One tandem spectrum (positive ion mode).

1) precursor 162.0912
61.041 17
79.053 9 C6H7+ loss of C4H5NO
91.054 71 C7H7+ loss of C3H5NO
92.051 11
93.071 12
94.039 16
100.111 14
103.054 46 C8H7+ loss of C2H5NO
106.067 9
115.054 20 C9H7+ loss of CH5NO
120.080 100 C8H10N+ loss of C2H2O
130.075 13
132.082 11
162.095 15
Which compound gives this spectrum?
Likely formula C10H11NO ([M+H]+, ion C10H12NO+).
Ranked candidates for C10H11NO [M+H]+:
0.29 1-(1,3-dihydroisoindol-2-yl)ethanone, CC(=O)N1Cc2ccccc2C1
0.71 other

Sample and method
Source: Homo sapiens
Acquired on: 6545 Q-TOF LC/MS
Study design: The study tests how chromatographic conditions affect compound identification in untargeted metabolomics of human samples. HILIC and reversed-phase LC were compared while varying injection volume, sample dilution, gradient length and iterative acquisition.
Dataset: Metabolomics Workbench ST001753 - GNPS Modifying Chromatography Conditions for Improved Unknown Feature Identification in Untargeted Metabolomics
Tags: GNPS
Accession: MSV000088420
